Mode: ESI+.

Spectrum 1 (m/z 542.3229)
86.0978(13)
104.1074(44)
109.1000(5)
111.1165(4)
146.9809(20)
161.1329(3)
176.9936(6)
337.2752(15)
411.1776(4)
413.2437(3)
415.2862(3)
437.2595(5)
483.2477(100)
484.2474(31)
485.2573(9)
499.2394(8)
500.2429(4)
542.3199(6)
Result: Ion formula C26H50NNaO7P+; adduct and structure open. Confidence 0.99. Observed at 6.0 min.
Peak formulas, by exact mass: 104.1074 C5H14NO+; 176.9936 C3H7NaO5P+; 337.2752 C21H37O3+; 483.2477 C23H41NaO7P+ loss of C3H9N; 484.2474 C22H40NNaO7P+ loss of C4H10; 542.3199 C26H50NNaO7P+ precursor

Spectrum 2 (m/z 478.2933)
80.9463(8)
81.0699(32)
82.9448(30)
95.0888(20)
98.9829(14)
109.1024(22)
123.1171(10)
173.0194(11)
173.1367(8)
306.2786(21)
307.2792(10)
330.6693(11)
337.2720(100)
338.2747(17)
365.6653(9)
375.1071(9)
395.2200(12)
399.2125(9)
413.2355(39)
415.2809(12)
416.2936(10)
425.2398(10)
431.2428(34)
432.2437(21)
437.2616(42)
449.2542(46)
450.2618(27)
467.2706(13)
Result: lysophosphatidylethanolamine; LPE 18:2; C23H44NO7P; [M+H]+. Double-bond position and branching are not determined. Observed at 6.0 min.
Peak formulas, by exact mass: 81.0699 C6H9+; 109.1024 C8H13+; 123.1171 C9H15+; 306.2786 C20H36NO+; 395.2200 C18H36O7P+ loss of C5H9N; 413.2355 C21H36NO5P+•; 416.2936 C22H43NO4P+ loss of CH2O3; 431.2428 C21H38NO6P+•; 450.2618 C21H41NO7P+ loss of C2H4

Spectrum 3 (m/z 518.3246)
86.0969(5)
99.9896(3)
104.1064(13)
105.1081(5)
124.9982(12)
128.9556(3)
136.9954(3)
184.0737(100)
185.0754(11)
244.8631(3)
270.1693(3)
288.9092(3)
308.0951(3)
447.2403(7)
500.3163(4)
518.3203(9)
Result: Fragments are those of a lysophosphatidylcholine. Mass fits LPC 18:3, C26H48NO7P, as [M+H]+. The chain is known only by its carbons and double bonds. Observed at 5.6 min.
Peak formulas, by exact mass: 86.0969 C5H12N+; 104.1064 C5H14NO+; 184.0737 C5H15NO4P+; 500.3163 C26H47NO6P+ loss of H2O; 518.3203 C26H49NO7P+ precursor

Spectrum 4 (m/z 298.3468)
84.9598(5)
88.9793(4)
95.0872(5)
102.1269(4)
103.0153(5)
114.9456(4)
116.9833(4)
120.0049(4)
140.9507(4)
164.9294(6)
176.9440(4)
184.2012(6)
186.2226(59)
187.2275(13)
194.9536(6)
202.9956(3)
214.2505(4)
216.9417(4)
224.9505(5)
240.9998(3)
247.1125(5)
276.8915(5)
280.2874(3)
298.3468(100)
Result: Ion formula C20H44N+; adduct and structure open. Confidence 0.96. Observed at 5.8 min.
Peak formulas, by exact mass: 186.2226 C12H28N+; 298.3468 C20H44N+ precursor

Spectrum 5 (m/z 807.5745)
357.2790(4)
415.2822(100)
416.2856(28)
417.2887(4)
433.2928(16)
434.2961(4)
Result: Ion formula C48H80NaO8+; adduct and structure open. Class: Steroids and steroid derivatives. Confidence 0.97. Observed at 5.9 min.
Peak formulas, by exact mass: 415.2822 C24H40NaO4+

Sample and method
Sample origin: Gardnerella vaginalis
MS platform: maXis
Sample: medium: fecal culture medium with bile salts; time: 72 h anaerobic incubation; material: bacterial culture; strain: Gardnerella vaginalis JCP8108; method: polar C18 reverse phase, positive ESI, maXis Q-ToF; extract: methanol
Title: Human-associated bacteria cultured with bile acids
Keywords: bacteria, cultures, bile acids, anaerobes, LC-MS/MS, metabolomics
